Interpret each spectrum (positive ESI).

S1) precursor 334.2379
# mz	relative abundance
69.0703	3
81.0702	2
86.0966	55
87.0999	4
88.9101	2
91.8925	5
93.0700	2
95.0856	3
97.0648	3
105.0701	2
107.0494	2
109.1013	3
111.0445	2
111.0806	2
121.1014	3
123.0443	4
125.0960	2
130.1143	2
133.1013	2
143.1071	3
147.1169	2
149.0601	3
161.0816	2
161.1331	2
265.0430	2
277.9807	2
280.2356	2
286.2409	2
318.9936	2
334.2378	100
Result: Composition C20H32NO3+; not identified further. Elutes at 286 s.
Fragment ions: 69.0703: C5H9+; 81.0702: C6H9+; 86.0966: C5H12N+; 93.0700: C7H9+; 95.0856: C7H11+; 97.0648: C6H9O+; 109.1013: C8H13+; 121.1014: C9H13+; 123.0443: C7H7O2+; 143.1071: C8H15O2+; 149.0601: C9H9O2+; 334.2378: C20H32NO3+ precursor

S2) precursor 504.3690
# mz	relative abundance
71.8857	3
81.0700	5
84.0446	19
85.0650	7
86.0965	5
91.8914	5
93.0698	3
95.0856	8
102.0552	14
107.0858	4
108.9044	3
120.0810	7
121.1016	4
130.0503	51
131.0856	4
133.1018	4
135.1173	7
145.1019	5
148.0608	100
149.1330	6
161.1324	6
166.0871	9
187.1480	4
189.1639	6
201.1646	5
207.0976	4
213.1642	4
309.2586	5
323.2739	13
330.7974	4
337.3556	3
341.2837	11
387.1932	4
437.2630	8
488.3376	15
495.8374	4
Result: Composition C30H50NO5+; not identified further. Elutes at 292 s.
Fragment ions: 81.0700: C6H9+; 84.0446: C4H6NO+; 85.0650: C5H9O+; 86.0965: C5H12N+; 95.0856: C7H11+; 102.0552: C4H8NO2+; 120.0810: C8H10N+; 121.1016: C9H13+; 130.0503: C5H8NO3+; 131.0856: C10H11+; 133.1018: C10H13+; 135.1173: C10H15+; 145.1019: C11H13+; 148.0608: C5H10NO4+; 149.1330: C11H17+; 161.1324: C12H17+; 166.0871: C9H12NO2+; 187.1480: C14H19+; 189.1639: C14H21+; 201.1646: C15H21+; 213.1642: C16H21+; 309.2586: C23H33+; 323.2739: C24H35+; 341.2837: C24H37O+; 488.3376: C29H46NO5+

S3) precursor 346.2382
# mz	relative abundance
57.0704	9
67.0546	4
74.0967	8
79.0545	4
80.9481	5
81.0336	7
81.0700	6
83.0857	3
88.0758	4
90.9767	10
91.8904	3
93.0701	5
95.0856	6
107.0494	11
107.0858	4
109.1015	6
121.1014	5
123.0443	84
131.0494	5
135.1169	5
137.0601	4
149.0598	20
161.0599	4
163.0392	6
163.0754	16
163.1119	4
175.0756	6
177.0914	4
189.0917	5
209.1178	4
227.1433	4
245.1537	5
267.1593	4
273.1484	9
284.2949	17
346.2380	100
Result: Composition C21H32NO3+; not identified further. Elutes at 292 s.
Fragment ions: 57.0704: C4H9+; 67.0546: C5H7+; 74.0967: C4H12N+; 79.0545: C6H7+; 81.0336: C5H5O+; 81.0700: C6H9+; 88.0758: C4H10NO+; 93.0701: C7H9+; 95.0856: C7H11+; 107.0494: C7H7O+; 107.0858: C8H11+; 109.1015: C8H13+; 121.1014: C9H13+; 123.0443: C7H7O2+; 131.0494: C9H7O+; 135.1169: C10H15+; 137.0601: C8H9O2+; 149.0598: C9H9O2+; 161.0599: C10H9O2+; 163.0392: C9H7O3+; 163.0754: C10H11O2+; 163.1119: C11H15O+; 175.0756: C11H11O2+; 177.0914: C11H13O2+; 189.0917: C12H13O2+; 209.1178: C12H17O3+; 227.1433: C16H19O+; 245.1537: C16H21O2+; 273.1484: C17H21O3+; 346.2380: C21H32NO3+ precursor

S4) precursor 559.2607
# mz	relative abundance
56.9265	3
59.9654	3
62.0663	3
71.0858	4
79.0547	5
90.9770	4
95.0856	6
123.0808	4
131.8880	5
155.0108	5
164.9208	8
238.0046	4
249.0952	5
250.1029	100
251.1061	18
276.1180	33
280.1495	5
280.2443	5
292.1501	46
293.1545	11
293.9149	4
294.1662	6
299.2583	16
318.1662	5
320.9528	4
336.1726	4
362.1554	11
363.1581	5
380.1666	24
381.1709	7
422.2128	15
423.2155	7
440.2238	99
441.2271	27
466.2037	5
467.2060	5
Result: C33H36FN2O5+; most likely C33H35FN2O5 as [M+H]+. No structure assigned. Elutes at 292 s.
Fragment ions: 71.0858: C5H11+; 95.0856: C7H11+; 123.0808: C8H11O+; 155.0108: C2H4FN2O5+; 250.1029: C17H13FN+; 276.1180: C19H15FN+; 280.1495: C19H19FN+; 292.1501: C20H19FN+; 294.1662: C20H21FN+; 318.1662: C22H21FN+; 380.1666: C23H23FNO3+

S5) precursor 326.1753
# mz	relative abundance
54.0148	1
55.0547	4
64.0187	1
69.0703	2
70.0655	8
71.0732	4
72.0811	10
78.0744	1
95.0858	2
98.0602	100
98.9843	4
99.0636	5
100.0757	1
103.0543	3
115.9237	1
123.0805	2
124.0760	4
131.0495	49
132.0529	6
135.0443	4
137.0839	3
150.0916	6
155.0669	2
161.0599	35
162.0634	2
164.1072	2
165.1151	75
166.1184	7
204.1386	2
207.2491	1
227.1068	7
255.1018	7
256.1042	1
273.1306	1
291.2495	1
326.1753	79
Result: Composition C20H24NO3+; not identified further. Elutes at 304 s.
Fragment ions: 70.0655: C4H8N+; 72.0811: C4H10N+; 98.0602: C5H8NO+; 124.0760: C7H10NO+; 131.0495: C9H7O+; 150.0916: C9H12NO+; 161.0599: C10H9O2+; 165.1151: C10H15NO+•; 227.1068: C15H15O2+; 255.1018: C16H15O3+; 326.1753: C20H24NO3+ precursor

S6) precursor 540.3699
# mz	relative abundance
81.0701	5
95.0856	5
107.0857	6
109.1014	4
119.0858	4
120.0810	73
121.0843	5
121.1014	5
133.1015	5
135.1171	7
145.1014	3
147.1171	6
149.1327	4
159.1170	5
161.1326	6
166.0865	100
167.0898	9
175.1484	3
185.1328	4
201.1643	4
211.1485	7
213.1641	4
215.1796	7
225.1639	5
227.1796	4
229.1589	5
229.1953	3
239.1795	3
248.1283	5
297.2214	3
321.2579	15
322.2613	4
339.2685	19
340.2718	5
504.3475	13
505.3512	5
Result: Neutral formula C33H49NO5 ([M+H]+); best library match Phe-DCA, SMILES C(CC(C)C1CCC2C3CCC4CC(O)CCC4(C)C3CC(O)C12C)C(=O)NC(Cc1ccccc1)C(=O)O. Could also be Phe-HDCA (CC(CCC(=O)NC(Cc1ccccc1)C(=O)O)C1CCC2C3CC(O)C4CC(O)CCC4(C)C3CCC12C). Elutes at 311 s.
Fragment ions: 81.0701: C6H9+; 95.0856: C7H11+; 107.0857: C8H11+; 109.1014: C8H13+; 119.0858: C9H11+; 120.0810: C8H10N+; 121.1014: C9H13+; 133.1015: C10H13+; 135.1171: C10H15+; 145.1014: C11H13+; 147.1171: C11H15+; 149.1327: C11H17+; 159.1170: C12H15+; 161.1326: C12H17+; 166.0865: C9H12NO2+; 175.1484: C13H19+; 185.1328: C14H17+; 201.1643: C15H21+; 211.1485: C16H19+; 213.1641: C16H21+; 215.1796: C16H23+; 225.1639: C17H21+; 227.1796: C17H23+; 229.1589: C16H21O+; 229.1953: C17H25+; 239.1795: C18H23+; 248.1283: C14H18NO3+; 297.2214: C21H29O+; 321.2579: C24H33+; 339.2685: C24H35O+; 504.3475: C33H46NO3+

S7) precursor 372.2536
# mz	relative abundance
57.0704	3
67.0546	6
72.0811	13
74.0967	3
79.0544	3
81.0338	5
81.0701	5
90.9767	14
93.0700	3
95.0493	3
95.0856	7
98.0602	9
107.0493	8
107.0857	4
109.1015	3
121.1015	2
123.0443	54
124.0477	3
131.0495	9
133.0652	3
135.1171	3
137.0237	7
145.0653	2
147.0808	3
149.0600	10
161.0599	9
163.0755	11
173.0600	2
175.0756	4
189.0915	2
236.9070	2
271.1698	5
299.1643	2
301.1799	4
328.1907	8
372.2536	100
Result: C23H34NO3+; most likely C23H33NO3 as [M+H]+. No structure assigned. Likely class: Phenols. Elutes at 312 s.
Fragment ions: 57.0704: C4H9+; 67.0546: C5H7+; 72.0811: C4H10N+; 74.0967: C4H12N+; 79.0544: C6H7+; 81.0338: C5H5O+; 81.0701: C6H9+; 93.0700: C7H9+; 95.0493: C6H7O+; 95.0856: C7H11+; 98.0602: C5H8NO+; 107.0493: C7H7O+; 107.0857: C8H11+; 109.1015: C8H13+; 121.1015: C9H13+; 123.0443: C7H7O2+; 131.0495: C9H7O+; 133.0652: C9H9O+; 135.1171: C10H15+; 137.0237: C7H5O3+; 147.0808: C10H11O+; 149.0600: C9H9O2+; 161.0599: C10H9O2+; 163.0755: C10H11O2+; 173.0600: C11H9O2+; 175.0756: C11H11O2+; 271.1698: C18H23O2+; 301.1799: C19H25O3+; 328.1907: C20H26NO3+; 372.2536: C23H34NO3+ precursor
Candidates for C23H33NO3 [M+H]+, with the chance of each: 0.17 O=C(C=CC=CCCCCCCCCc1ccc(O)c(O)c1)N1CCCC1 (in silico); 0.83 other

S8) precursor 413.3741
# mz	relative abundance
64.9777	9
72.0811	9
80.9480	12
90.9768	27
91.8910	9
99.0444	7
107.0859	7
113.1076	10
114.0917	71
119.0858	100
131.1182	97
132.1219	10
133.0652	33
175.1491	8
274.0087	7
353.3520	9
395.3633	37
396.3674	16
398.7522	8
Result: C24H49N2O3+; most likely C24H48N2O3 as [M+H]+. No structure assigned. Elutes at 315 s.
Fragment ions: 72.0811: C4H10N+; 99.0444: C5H7O2+; 107.0859: C8H11+; 113.1076: C6H13N2+; 114.0917: C6H12NO+; 119.0858: C9H11+; 131.1182: C6H15N2O+; 133.0652: C9H9O+; 175.1491: C13H19+; 353.3520: C22H45N2O+; 395.3633: C24H47N2O2+
Candidates for C24H48N2O3 [M+H]+, with the chance of each: 0.17 CCCCCCC(O)CCCCCCCCCCC(=O)NCCCCNC(C)=O (in silico); 0.83 other

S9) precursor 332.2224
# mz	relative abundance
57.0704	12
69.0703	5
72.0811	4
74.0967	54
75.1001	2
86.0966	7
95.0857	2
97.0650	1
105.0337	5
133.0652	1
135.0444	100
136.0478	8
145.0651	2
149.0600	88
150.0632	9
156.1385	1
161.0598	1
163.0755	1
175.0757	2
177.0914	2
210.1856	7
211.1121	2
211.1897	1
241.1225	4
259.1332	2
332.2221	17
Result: Composition C20H30NO3+; not identified further. Likely class: Benzodioxoles. Elutes at 324 s.
Fragment ions: 57.0704: C4H9+; 69.0703: C5H9+; 74.0967: C4H12N+; 86.0966: C5H12N+; 105.0337: C7H5O+; 135.0444: C8H7O2+; 149.0600: C9H9O2+; 210.1856: C13H24NO+; 332.2221: C20H30NO3+ precursor

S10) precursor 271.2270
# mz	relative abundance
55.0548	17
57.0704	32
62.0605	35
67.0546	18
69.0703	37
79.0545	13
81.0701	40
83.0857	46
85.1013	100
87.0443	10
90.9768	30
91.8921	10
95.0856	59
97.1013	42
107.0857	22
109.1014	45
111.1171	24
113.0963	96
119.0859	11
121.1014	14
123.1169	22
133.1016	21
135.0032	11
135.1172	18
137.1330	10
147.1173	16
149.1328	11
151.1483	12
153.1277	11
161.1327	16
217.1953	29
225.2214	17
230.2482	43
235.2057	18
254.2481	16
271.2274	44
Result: C16H31O3+; most likely C16H30O3 as [M+H]+. No structure assigned. Elutes at 332 s.
Fragment ions: 55.0548: C4H7+; 57.0704: C4H9+; 67.0546: C5H7+; 69.0703: C5H9+; 79.0545: C6H7+; 81.0701: C6H9+; 83.0857: C6H11+; 85.1013: C6H13+; 87.0443: C4H7O2+; 95.0856: C7H11+; 97.1013: C7H13+; 107.0857: C8H11+; 109.1014: C8H13+; 111.1171: C8H15+; 113.0963: C7H13O+; 119.0859: C9H11+; 121.1014: C9H13+; 123.1169: C9H15+; 133.1016: C10H13+; 135.1172: C10H15+; 137.1330: C10H17+; 147.1173: C11H15+; 149.1328: C11H17+; 151.1483: C11H19+; 153.1277: C10H17O+; 217.1953: C16H25+; 225.2214: C15H29O+; 235.2057: C16H27O+; 271.2274: C16H31O3+ precursor
Candidates for C16H30O3 [M+H]+, with the chance of each: 0.30 10-keto palmitic acid, CCCCCCC(=O)CCCCCCCCC(=O)O; 0.70 other

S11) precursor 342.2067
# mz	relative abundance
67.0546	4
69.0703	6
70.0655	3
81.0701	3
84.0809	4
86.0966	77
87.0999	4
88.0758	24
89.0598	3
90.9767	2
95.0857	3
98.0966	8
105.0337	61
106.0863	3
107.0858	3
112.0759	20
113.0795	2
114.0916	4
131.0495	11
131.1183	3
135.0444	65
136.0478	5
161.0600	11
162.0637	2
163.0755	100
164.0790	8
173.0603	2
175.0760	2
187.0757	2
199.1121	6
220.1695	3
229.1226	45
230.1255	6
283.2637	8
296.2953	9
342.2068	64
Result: Composition C21H28NO3+; not identified further. Likely class: Benzodioxoles. Elutes at 333 s.
Fragment ions: 69.0703: C5H9+; 84.0809: C5H10N+; 86.0966: C5H12N+; 88.0758: C4H10NO+; 98.0966: C6H12N+; 105.0337: C7H5O+; 112.0759: C6H10NO+; 131.0495: C9H7O+; 135.0444: C8H7O2+; 161.0600: C10H9O2+; 163.0755: C10H11O2+; 199.1121: C14H15O+; 229.1226: C15H17O2+; 342.2068: C21H28NO3+ precursor

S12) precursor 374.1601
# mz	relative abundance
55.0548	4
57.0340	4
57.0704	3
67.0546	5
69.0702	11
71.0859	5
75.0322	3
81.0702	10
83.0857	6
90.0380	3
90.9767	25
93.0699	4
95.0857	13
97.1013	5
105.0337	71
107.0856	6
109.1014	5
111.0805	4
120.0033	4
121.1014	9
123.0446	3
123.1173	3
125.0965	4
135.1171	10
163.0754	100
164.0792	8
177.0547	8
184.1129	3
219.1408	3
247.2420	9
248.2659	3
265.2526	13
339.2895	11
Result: C20H24NO6+; most likely C20H20O6 as [M+NH4]+. No structure assigned. Likely class: Benzene and substituted derivatives. Elutes at 334 s.
Fragment ions: 67.0546: C5H7+; 69.0702: C5H9+; 71.0859: C5H11+; 81.0702: C6H9+; 83.0857: C6H11+; 95.0857: C7H11+; 97.1013: C7H13+; 105.0337: C7H5O+; 107.0856: C8H11+; 109.1014: C8H13+; 121.1014: C9H13+; 135.1171: C10H15+; 163.0754: C10H11O2+; 177.0547: C10H9O3+

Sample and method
Source: Homo sapiens
Mass spectrometer: Q Exactive
Study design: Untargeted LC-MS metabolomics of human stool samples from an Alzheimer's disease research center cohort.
This injection: material: stool
Study: U19 Stanford ADRC Samples
Repository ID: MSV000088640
